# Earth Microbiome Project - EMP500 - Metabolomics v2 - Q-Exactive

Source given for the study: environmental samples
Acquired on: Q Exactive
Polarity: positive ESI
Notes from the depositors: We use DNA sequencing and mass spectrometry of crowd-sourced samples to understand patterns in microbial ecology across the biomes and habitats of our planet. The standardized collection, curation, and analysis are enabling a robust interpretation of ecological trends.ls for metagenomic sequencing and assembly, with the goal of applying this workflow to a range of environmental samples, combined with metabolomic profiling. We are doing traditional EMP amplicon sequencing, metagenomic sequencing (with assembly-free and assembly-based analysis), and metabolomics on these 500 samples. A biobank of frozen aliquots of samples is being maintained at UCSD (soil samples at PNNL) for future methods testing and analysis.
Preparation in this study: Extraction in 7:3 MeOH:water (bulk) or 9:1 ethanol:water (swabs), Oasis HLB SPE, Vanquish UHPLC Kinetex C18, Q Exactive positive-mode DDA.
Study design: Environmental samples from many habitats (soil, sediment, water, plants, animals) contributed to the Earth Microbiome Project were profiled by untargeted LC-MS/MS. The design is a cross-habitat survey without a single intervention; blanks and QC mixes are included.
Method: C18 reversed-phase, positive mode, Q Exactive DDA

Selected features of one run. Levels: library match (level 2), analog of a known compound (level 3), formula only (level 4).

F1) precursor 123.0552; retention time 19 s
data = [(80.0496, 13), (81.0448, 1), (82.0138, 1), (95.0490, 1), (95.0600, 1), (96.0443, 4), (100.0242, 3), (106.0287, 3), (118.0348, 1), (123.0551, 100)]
Ion formula C6H7N2O+; adduct and structure open. Class: Pyridines and derivatives. Estimated probability 1.00.
Peaks: 80.0496: C5H6N+ loss of HNCO; 81.0448: C4H5N2+ loss of C2H2O; 95.0600: C5H7N2+ loss of CO; 96.0443: C5H6NO+ loss of HCN; 106.0287: C6H4NO+ loss of NH3; 123.0551: C6H7N2O+ (precursor)

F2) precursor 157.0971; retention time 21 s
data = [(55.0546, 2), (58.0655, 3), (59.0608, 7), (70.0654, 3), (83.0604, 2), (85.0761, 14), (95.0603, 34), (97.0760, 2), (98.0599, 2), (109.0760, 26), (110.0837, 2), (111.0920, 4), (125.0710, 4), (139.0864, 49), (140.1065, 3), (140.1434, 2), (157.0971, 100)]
C7H13N2O2+; most likely C7H12N2O2 as [M+H]+. No structure assigned. Estimated probability 0.94.
Possible structures for C7H12N2O2 [M+H]+ (probability): Cn1cncc1CC(O)CO (in silico) (12%); Cc1[nH]cnc1CC(O)CO (in silico) (3%); Cn1cnc(CC(O)CO)c1 (in silico) (3%); none of these (82%)
Peaks: 58.0655: C3H8N+ loss of C4H5NO2; 59.0608: C2H7N2+ loss of C5H6O2; 70.0654: C4H8N+ loss of C3H5NO2; 85.0761: C4H9N2+ loss of C3H4O2; 95.0603: C5H7N2+ loss of C2H6O2; 109.0760: C6H9N2+ loss of CH4O2; 111.0920: C6H11N2+ loss of CH2O2; 125.0710: C6H9N2O+ loss of CH4O; 139.0864: C7H11N2O+ loss of H2O; 157.0971: C7H13N2O2+ (precursor)

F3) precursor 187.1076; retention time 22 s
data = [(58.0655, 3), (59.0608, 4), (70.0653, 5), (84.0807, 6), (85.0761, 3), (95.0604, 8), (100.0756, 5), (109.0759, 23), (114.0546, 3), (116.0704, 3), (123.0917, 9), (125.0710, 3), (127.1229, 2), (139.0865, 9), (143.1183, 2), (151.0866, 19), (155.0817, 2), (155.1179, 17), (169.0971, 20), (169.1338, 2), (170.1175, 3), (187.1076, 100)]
C8H15N2O3+; most likely C8H14N2O3 as [M+H]+. No structure assigned. Estimated probability 0.86.
Peaks: 58.0655: C3H8N+ loss of C5H7NO3; 59.0608: C2H7N2+ loss of C6H8O3; 70.0653: C4H8N+ loss of C4H7NO3; 84.0807: C5H10N+ loss of C3H5NO3; 85.0761: C4H9N2+ loss of C4H6O3; 95.0604: C5H7N2+ loss of C3H8O3; 100.0756: C5H10NO+ loss of C3H5NO2; 109.0759: C6H9N2+ loss of C2H6O3; 114.0546: C5H8NO2+ loss of C3H7NO; 116.0704: C5H10NO2+ loss of C3H5NO; 123.0917: C7H11N2+ loss of CH2O2 + H2O; 125.0710: C6H9N2O+ loss of C2H6O2; 139.0865: C7H11N2O+ loss of CH4O2; 143.1183: C7H15N2O+ loss of CO2; 151.0866: C8H11N2O+ loss of 2 H2O; 155.0817: C7H11N2O2+ loss of CH4O; 169.0971: C8H13N2O2+ loss of H2O; 187.1076: C8H15N2O3+ (precursor)

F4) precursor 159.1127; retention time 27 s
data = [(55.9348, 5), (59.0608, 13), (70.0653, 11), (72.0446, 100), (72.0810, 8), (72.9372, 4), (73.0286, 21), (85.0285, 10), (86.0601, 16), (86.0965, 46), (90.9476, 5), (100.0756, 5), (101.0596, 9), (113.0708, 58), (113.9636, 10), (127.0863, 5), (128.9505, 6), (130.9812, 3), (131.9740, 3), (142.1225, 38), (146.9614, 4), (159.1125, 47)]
C7H15N2O2+; most likely C7H14N2O2 as [M+H]+. No structure assigned. Estimated probability 0.82.
Peaks: 59.0608: C2H7N2+ loss of C5H8O2; 70.0653: C4H8N+ loss of C3H7NO2; 72.0446: C3H6NO+ loss of C4H9NO; 72.0810: C4H10N+ loss of C3H5NO2; 73.0286: C3H5O2+ loss of C4H10N2; 85.0285: C4H5O2+ loss of C3H10N2; 86.0601: C4H8NO+ loss of C3H7NO; 86.0965: C5H12N+ loss of C2H3NO2; 100.0756: C5H10NO+ loss of C2H5NO; 101.0596: C5H9O2+ loss of C2H6N2; 113.0708: C5H9N2O+ loss of C2H6O; 127.0863: C6H11N2O+ loss of CH4O; 159.1125: C7H15N2O2+ (precursor)

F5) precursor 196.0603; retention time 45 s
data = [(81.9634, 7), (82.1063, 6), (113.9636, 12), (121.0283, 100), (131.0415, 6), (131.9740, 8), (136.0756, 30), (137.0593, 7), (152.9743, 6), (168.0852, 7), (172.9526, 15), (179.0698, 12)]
Ion formula C9H10NO4+; adduct and structure open. Another ion of the same compound would help confirm this. Estimated probability 0.93.
Peaks: 121.0283: C7H5O2+ loss of C2H5NO2; 137.0593: C8H9O2+ loss of CHNO2

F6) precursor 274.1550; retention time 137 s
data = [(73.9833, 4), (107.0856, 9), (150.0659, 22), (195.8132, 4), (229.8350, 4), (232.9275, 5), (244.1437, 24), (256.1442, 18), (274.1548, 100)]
C15H20N3O2+; most likely C15H19N3O2 as [M+H]+. No structure assigned. Estimated probability 0.90.
Possible structures for C15H19N3O2 [M+H]+ (probability): O=c1[nH]c2ccc(NC3CCOC34CCCC4)cc2[nH]1 (in silico) (12%); CC1(C)C(Nc2ccc3[nH]c(=O)[nH]c3c2)C2CCOC21 (3%); none of these (85%)
Peaks: 107.0856: C8H11+ loss of C7H9N3O2; 150.0659: C7H8N3O+ loss of C8H12O; 244.1437: C14H18N3O+ loss of CH2O; 256.1442: C15H18N3O+ loss of H2O; 274.1548: C15H20N3O2+ (precursor)

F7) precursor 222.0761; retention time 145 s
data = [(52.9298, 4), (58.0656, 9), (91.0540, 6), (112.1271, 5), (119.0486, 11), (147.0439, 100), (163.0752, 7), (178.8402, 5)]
Ion formula C11H12NO4+; adduct and structure open. Estimated probability 1.00.
Peaks: 58.0656: C3H8N+ loss of C8H4O4; 91.0540: C7H7+ loss of C4H5NO4; 119.0486: C8H7O+ loss of C3H5NO3; 147.0439: C9H7O2+ loss of C2H5NO2; 163.0752: C10H11O2+ loss of CHNO2

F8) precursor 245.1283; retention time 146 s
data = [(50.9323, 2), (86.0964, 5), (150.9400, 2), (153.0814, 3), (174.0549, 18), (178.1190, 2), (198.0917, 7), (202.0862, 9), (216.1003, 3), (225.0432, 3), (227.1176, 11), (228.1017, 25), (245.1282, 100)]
C14H17N2O2+; most likely C14H16N2O2 as [M+H]+. No structure assigned. Estimated probability 0.83.
Peaks: 86.0964: C5H12N+ loss of C9H5NO2; 174.0549: C10H8NO2+ loss of C4H9N; 198.0917: C13H12NO+ loss of CH5NO; 202.0862: C12H12NO2+ loss of C2H5N; 227.1176: C14H15N2O+ loss of H2O; 228.1017: C14H14NO2+ loss of NH3; 245.1282: C14H17N2O2+ (precursor)

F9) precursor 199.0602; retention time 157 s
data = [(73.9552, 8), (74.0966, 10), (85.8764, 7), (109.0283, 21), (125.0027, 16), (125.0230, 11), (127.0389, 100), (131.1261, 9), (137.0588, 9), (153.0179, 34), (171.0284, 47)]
Best structure, with high confidence: Ethyl gallate, CCOC(=O)c1cc(O)c(O)c(O)c1 (C9H10O5, [M+H]+). Estimated probability 0.92.
Possible structures for C9H10O5 [M+H]+ (probability): Ethyl gallate, CCOC(=O)c1cc(O)c(O)c(O)c1 (92%); none of these (8%)
Peaks: 109.0283: C6H5O2+ loss of C3H6O3; 125.0230: C6H5O3+ from *c1cc(O)c(O)c(O)c1; 127.0389: C6H7O3+ from *c1cc(O)c(O)c(O)c1; 137.0588: C8H9O2+ loss of CH2O3; 153.0179: C7H5O4+ loss of C2H6O; 171.0284: C7H7O5+ loss of C2H4

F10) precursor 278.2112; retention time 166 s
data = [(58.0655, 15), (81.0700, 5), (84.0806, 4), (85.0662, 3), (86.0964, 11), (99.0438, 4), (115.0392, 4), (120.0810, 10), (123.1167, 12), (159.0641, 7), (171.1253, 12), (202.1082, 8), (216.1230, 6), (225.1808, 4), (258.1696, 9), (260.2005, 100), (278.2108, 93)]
C17H28NO2+; most likely C17H27NO2 as [M+H]+. No structure assigned. Estimated probability 0.83.
Possible structures for C17H27NO2 [M+H]+ (probability): CC1CC(O)C23CC4CN(C)CCC4C2C(=O)CC3C1 (10%); CC1CC2CC(=O)C3CCCN4CCCCC23C4(O)C1 (3%); none of these (87%)
Peaks: 58.0655: C3H8N+; 81.0700: C6H9+ loss of C11H19NO2; 86.0964: C5H12N+ loss of C12H16O2; 120.0810: C8H10N+ loss of C9H18O2; 123.1167: C9H15+ loss of C8H13NO2; 260.2005: C17H26NO+ loss of H2O; 278.2108: C17H28NO2+ (precursor)

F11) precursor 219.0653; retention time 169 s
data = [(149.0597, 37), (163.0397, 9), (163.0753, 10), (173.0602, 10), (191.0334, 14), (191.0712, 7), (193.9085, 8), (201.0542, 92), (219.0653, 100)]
C12H11O4+; most likely C12H10O4 as [M+H]+. No structure assigned. Estimated probability 0.72.
Peaks: 149.0597: C9H9O2+ loss of C3H2O2; 163.0397: C9H7O3+ loss of C3H4O; 163.0753: C10H11O2+ loss of C2O2; 173.0602: C11H9O2+ loss of CH2O2; 191.0334: C10H7O4+ loss of C2H4; 201.0542: C12H9O3+ loss of H2O; 219.0653: C12H11O4+ (precursor)

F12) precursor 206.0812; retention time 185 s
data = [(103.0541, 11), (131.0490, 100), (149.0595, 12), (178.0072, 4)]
Ion formula C11H12NO3+; adduct and structure open. Estimated probability 0.91.
Peaks: 103.0541: C8H7+ loss of C3H5NO3; 131.0490: C9H7O+ loss of C2H5NO2; 149.0595: C9H9O2+ loss of C2H3NO

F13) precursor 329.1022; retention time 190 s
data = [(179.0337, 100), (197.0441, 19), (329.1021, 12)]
C18H17O6+; most likely C18H16O6 as [M+H]+. No structure assigned. Estimated probability 0.94.
Peaks: 179.0337: C9H7O4+ loss of C9H10O2; 197.0441: C9H9O5+ loss of C9H8O; 329.1021: C18H17O6+ (precursor)

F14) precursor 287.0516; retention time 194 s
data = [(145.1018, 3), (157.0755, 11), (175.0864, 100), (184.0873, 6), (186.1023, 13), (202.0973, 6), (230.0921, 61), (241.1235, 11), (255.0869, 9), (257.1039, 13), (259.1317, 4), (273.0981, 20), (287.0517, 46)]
No annotation.

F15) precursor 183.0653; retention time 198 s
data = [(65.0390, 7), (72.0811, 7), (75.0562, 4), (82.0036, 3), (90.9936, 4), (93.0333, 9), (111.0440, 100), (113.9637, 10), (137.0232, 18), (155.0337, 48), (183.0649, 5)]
[M+H]+ of C9H10O4. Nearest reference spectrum Ethyl 3,4-dihydroxybenzoate, CCOC(=O)c1ccc(O)c(O)c1; the fit is partial, so an isomer is as likely.
Peaks: 65.0390: C5H5+ loss of C4H6O4; 111.0440: C6H7O2+ loss of C3H4O2; 137.0232: C7H5O3+ loss of C2H6O; 155.0337: C7H7O4+ loss of C2H4; 183.0649: C9H11O4+ (precursor)

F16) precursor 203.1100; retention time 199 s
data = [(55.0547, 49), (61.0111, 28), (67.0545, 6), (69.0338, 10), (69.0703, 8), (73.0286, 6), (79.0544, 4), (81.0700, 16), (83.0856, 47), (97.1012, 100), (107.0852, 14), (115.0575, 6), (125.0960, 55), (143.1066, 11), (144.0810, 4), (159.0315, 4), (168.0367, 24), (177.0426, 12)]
Ion formula C10H19O2S+; adduct and structure open. Estimated probability 0.98.
Peaks: 55.0547: C4H7+ loss of C6H12O2S; 61.0111: C2H5S+ loss of C8H14O2; 67.0545: C5H7+ loss of C5H12O2S; 69.0338: C4H5O+ loss of C6H14OS; 69.0703: C5H9+ loss of C5H10O2S; 73.0286: C3H5O2+ loss of C7H14S; 81.0700: C6H9+ loss of C4H10O2S; 83.0856: C6H11+ loss of C4H8O2S; 97.1012: C7H13+ loss of C3H6O2S; 107.0852: C8H11+ loss of C2H8O2S; 115.0575: C6H11S+ loss of C4H8O2; 125.0960: C8H13O+ loss of C2H6OS; 143.1066: C8H15O2+ loss of C2H4S

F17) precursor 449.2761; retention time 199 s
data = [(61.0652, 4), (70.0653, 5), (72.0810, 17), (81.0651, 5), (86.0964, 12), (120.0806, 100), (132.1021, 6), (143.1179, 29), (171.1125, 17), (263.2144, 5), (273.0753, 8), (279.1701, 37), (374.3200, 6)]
C23H37N4O5+; most likely C23H36N4O5 as [M+H]+. No structure assigned. Estimated probability 0.91.
Peaks: 61.0652: C3H9O+; 70.0653: C4H8N+; 72.0810: C4H10N+; 86.0964: C5H12N+; 120.0806: C8H10N+; 132.1021: C6H14NO2+; 143.1179: C7H15N2O+; 171.1125: C8H15N2O2+; 279.1701: C15H23N2O3+ loss of C8H14N2O2

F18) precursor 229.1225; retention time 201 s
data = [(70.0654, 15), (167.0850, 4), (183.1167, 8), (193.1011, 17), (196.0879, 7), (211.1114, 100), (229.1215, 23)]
Formula only (level 4): ion C15H17O2+; adduct uncertain.
Peaks: 183.1167: C14H15+ loss of CH2O2; 193.1011: C15H13+ loss of 2 H2O; 211.1114: C15H15O+ loss of H2O; 229.1215: C15H17O2+ (precursor)

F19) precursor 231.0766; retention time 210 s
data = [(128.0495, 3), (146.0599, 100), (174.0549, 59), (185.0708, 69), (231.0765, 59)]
C12H11N2O3+; most likely C12H10N2O3 as [M+H]+. No structure assigned. Estimated probability 1.00.
Possible structures for C12H10N2O3 [M+H]+ (probability): 2-(quinoline-2-carbonylamino)acetic acid, O=C(O)CNC(=O)c1ccc2ccccc2n1 (45%); 2-(isoquinoline-1-carbonylamino)acetic acid, O=C(O)CNC(=O)c1nccc2ccccc12 (in silico) (8%); none of these (47%)
Peaks: 146.0599: C9H8NO+ loss of C3H3NO2; 174.0549: C10H8NO2+ loss of C2H3NO; 185.0708: C11H9N2O+ loss of CH2O2; 231.0765: C12H11N2O3+ (precursor)

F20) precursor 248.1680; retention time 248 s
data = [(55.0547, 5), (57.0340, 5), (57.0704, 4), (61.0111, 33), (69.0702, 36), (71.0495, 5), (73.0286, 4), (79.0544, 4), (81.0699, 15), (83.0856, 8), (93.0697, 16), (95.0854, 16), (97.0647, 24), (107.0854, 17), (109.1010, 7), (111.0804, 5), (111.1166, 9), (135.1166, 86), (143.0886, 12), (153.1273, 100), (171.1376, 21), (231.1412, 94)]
Ion formula C12H26NO2S+; adduct and structure open. Estimated probability 0.98.
Peaks: 55.0547: C4H7+ loss of C8H19NO2S; 57.0340: C3H5O+ loss of C9H21NOS; 57.0704: C4H9+ loss of C8H17NO2S; 61.0111: C2H5S+ loss of C10H21NO2; 69.0702: C5H9+ loss of C7H17NO2S; 71.0495: C4H7O+ loss of C8H19NOS; 73.0286: C3H5O2+ loss of C9H21NS; 79.0544: C6H7+ loss of C6H19NO2S; 81.0699: C6H9+ loss of C6H17NO2S; 83.0856: C6H11+ loss of C6H15NO2S; 93.0697: C7H9+ loss of C5H17NO2S; 95.0854: C7H11+ loss of C5H15NO2S; 97.0647: C6H9O+ loss of C6H17NOS; 107.0854: C8H11+ loss of C4H15NO2S; 109.1010: C8H13+ loss of C4H13NO2S; 111.0804: C7H11O+ loss of C5H15NOS; 111.1166: C8H15+ loss of C4H11NO2S; 135.1166: C10H15+ loss of C2H11NO2S; 143.0886: C8H15S+ loss of C4H11NO2; 153.1273: C10H17O+ loss of C2H9NOS; 171.1376: C10H19O2+ loss of C2H7NS; 231.1412: C12H23O2S+ loss of NH3

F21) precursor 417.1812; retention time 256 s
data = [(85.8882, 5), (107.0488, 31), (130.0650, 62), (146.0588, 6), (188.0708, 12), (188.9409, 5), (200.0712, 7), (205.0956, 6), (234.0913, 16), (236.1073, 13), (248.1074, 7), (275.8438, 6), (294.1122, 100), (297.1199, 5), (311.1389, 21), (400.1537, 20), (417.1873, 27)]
C25H25N2O4+; most likely C25H24N2O4 as [M+H]+. No structure assigned. Estimated probability 0.96.
Peaks: 107.0488: C7H7O+; 130.0650: C9H8N+; 188.0708: C11H10NO2+; 200.0712: C12H10NO2+; 234.0913: C16H12NO+ loss of C9H13NO3; 236.1073: C16H14NO+ loss of C9H11NO3; 248.1074: C17H14NO+ loss of C8H11NO3; 294.1122: C18H16NO3+ loss of C7H9NO; 311.1389: C18H19N2O3+ loss of C7H6O; 400.1537: C25H22NO4+ loss of NH3

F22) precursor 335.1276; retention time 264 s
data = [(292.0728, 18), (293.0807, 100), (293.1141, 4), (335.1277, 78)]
Ion formula C21H19O4+; adduct and structure open. Estimated probability 1.00.
Peaks: 292.0728: C18H12O4+•; 293.0807: C18H13O4+ loss of C3H6; 335.1277: C21H19O4+ (precursor)

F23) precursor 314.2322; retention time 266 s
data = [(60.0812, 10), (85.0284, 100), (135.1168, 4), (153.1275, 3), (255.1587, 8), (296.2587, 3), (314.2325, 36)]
Lipid CAR 10:1 (C17H32NO4, [M]+), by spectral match.
Peaks: 60.0812: C3H10N+; 85.0284: C4H5O2+; 135.1168: C10H15+ loss of C7H17NO4; 153.1275: C10H17O+ loss of C7H15NO3; 255.1587: C14H23O4+ loss of C3H9N; 314.2325: C17H32NO4+ (precursor)

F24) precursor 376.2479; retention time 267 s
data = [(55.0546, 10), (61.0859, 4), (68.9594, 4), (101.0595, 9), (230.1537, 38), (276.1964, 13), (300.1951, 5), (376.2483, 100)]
Ion formula C22H34NO4+; adduct and structure open. Estimated probability 0.99.
Peaks: 55.0546: C4H7+; 101.0595: C5H9O2+; 230.1537: C15H20NO+ loss of C7H14O3; 276.1964: C17H26NO2+ loss of C5H8O2; 300.1951: C19H26NO2+ loss of C3H8O2; 376.2483: C22H34NO4+ (precursor)

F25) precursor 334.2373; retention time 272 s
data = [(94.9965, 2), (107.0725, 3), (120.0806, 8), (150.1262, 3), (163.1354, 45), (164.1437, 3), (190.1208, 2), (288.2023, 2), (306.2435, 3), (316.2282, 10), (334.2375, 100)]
Ion formula C20H32NO3+; adduct and structure open. Estimated probability 0.98.
Possible structures for C20H31NO3 [M+H]+ (probability): CCCCCc1ccc(CC(=O)CCCCCCCC(=O)O)cn1 (in silico) (17%); none of these (83%)
Peaks: 120.0806: C8H10N+; 163.1354: C11H17N+•; 164.1437: C11H18N+ loss of C9H14O3; 306.2435: C19H32NO2+ loss of CO; 334.2375: C20H32NO3+ (precursor)
